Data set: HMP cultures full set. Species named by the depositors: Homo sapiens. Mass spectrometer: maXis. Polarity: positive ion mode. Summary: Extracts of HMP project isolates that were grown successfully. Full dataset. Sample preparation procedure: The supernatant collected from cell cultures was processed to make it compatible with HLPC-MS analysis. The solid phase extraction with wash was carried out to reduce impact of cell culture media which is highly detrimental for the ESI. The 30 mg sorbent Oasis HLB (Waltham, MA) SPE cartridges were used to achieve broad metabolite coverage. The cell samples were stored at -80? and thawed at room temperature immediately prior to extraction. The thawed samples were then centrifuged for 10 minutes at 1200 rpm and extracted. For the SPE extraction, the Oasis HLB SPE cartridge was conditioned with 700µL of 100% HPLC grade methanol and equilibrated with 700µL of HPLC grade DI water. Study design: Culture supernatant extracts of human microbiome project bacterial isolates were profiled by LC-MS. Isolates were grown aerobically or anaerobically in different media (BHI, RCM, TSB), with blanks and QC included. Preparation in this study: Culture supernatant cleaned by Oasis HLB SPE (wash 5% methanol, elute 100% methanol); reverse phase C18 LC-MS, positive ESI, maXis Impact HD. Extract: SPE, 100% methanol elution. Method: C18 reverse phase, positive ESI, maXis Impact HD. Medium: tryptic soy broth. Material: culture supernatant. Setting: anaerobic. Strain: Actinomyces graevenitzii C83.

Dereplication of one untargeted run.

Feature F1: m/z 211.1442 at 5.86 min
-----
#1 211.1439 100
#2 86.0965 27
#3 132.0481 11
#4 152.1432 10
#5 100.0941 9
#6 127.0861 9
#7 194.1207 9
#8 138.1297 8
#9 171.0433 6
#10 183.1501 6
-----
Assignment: The ion is C11H19N2O2+. Estimated probability 0.99.
Fragment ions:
- 211.1439 precursor
- 183.1501 C10H19N2O+ (loss of CO)
- 152.1432 C10H18N+ (loss of CHNO2)
- 127.0861 C6H11N2O+ (loss of C5H8O)
- 86.0965 C5H12N+ (loss of C6H7NO2)

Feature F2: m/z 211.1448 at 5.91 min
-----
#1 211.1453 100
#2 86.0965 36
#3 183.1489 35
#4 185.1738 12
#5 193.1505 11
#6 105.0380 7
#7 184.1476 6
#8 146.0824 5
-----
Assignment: C11H19N2O2+; most likely C11H18N2O2 as [M+H]+. No structure assigned. Class: Carboxylic acids and derivatives. Estimated probability 0.95.
Possible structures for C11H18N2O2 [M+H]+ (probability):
- Cyclo(proline-leucine), CC(C)CC1NC(=O)C2CCCN2C1=O: 37%
- not listed: 63%
Fragment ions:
- 211.1453 precursor
- 183.1489 C10H19N2O+ (loss of CO)
- 86.0965 C5H12N+ (loss of C6H7NO2)

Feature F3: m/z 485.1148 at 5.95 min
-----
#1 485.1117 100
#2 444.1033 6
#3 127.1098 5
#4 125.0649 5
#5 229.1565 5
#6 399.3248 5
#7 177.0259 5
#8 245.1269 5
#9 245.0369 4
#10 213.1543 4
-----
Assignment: Unknown.

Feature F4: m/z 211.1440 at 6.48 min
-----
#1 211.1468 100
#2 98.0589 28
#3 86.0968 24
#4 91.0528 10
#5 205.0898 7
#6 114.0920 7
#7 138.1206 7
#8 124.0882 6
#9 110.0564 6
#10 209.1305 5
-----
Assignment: No confident match or formula.

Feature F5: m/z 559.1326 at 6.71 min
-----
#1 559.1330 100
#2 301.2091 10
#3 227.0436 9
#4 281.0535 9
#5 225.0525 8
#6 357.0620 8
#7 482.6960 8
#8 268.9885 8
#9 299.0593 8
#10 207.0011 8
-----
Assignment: Unknown.

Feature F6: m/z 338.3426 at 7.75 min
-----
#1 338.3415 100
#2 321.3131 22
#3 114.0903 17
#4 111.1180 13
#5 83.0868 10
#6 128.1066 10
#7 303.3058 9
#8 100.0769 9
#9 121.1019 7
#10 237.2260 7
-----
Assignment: [M+H]+ of C22H43NO. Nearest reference: FA 22:1 amide; the fit is partial. Double-bond position and branching are not determined.
Fragment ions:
- 338.3415 precursor
- 321.3131 C22H41O+ (loss of NH3)
- 303.3058 C22H39+ (loss of H2O + NH3)
- 128.1066 C7H14NO+
- 121.1019 C9H13+
- 114.0903 C6H12NO+
- 111.1180 C8H15+
- 100.0769 C5H10NO+
- 83.0868 C6H11+

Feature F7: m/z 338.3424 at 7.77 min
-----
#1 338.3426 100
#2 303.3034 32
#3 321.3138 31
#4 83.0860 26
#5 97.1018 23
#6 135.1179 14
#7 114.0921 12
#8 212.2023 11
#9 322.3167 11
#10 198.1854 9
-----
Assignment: C22H44NO+; most likely C22H43NO as [M+H]+. No structure assigned. Class: Fatty Acyls. Estimated probability 0.95.
Fragment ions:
- 338.3426 precursor
- 321.3138 C22H41O+ (loss of NH3)
- 303.3034 C22H39+ (loss of H2O + NH3)
- 212.2023 C13H26NO+ (loss of C9H18)
- 198.1854 C12H24NO+ (loss of C10H20)
- 135.1179 C10H15+
- 114.0921 C6H12NO+
- 97.1018 C7H13+
- 83.0860 C6H11+

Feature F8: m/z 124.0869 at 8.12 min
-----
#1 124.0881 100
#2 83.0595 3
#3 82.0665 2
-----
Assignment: The ion is C6H10N3+. Estimated probability 1.00.
Fragment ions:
- 124.0881 precursor
- 83.0595 C4H7N2+ (loss of C2H3N)

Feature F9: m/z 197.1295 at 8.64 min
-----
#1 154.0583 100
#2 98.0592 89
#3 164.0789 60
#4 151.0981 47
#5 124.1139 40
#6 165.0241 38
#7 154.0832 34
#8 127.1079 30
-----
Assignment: Unassigned.

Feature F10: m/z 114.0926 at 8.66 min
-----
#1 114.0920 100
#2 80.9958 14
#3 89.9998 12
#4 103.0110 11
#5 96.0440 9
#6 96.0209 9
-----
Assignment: Not annotated.

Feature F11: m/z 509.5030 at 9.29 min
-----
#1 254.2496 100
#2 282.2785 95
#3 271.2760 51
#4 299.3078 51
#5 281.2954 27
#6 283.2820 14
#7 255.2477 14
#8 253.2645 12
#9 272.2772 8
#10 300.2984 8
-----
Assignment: C32H65N2O2+; most likely C32H64N2O2 as [M+H]+. No structure assigned. Estimated probability 0.92.
Possible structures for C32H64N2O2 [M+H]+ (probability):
- N-[2-(tetradecanoylamino)ethyl]hexadecanamide, CCCCCCCCCCCCCCCC(=O)NCCNC(=O)CCCCCCCCCCCCC: 50%
- not listed: 50%
Fragment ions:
- 299.3078 C18H39N2O+
- 282.2785 C18H36NO+
- 281.2954 C18H37N2+
- 271.2760 C16H35N2O+
- 254.2496 C16H32NO+
- 253.2645 C16H33N2+

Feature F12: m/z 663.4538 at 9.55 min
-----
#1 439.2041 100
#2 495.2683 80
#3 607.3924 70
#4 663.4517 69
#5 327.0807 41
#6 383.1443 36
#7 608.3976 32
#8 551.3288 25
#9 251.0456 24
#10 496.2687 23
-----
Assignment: [M+H]+ of C42H63O4P. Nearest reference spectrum Tris(2,4-di-tert-butylphenyl)phosphate, CC(C)(C)c1ccc(OP(=O)(Oc2ccc(C(C)(C)C)cc2C(C)(C)C)Oc2ccc(C(C)(C)C)cc2C(C)(C)C)c(C(C)(C)C)c1; the fit is partial, so an isomer is as likely.
Fragment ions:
- 663.4517 precursor
- 607.3924 C38H56O4P+ (loss of C4H8)
- 551.3288 C34H48O4P+ (loss of C8H16)
- 495.2683 C30H40O4P+ (loss of C12H24)
- 439.2041 C26H32O4P+

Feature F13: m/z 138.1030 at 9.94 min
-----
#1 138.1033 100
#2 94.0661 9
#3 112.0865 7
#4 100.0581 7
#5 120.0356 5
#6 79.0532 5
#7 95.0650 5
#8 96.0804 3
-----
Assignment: C7H12N3+; most likely C7H11N3 as [M+H]+. No structure assigned. Estimated probability 0.92.
Possible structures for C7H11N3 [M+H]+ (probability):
- 3-(1H-pyrrol-2-yl)pyrazolidine, c1c[nH]c(C2CCNN2)c1: 11%
- 7-methyl-3a,4,7,7a-tetrahydro-3H-imidazo[4,5-c]pyridine, CC1C=NCC2NC=NC12: 7%
- 5-methyl-3,4,6,7-tetrahydropyrazolo[4,3-c]pyridine, CN1CCC2=C(CN=N2)C1: 5%
- 4,5,6-trimethylpyrimidin-2-amine, Cc1nc(N)nc(C)c1C: 5%
- not listed: 72%
Fragment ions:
- 138.1033 precursor
- 112.0865 C5H10N3+ (loss of C2H2)
- 96.0804 C6H10N+ (loss of CH2N2)
- 94.0661 C6H8N+ (loss of CH4N2)
- 79.0532 C6H7+ (loss of CH5N3)
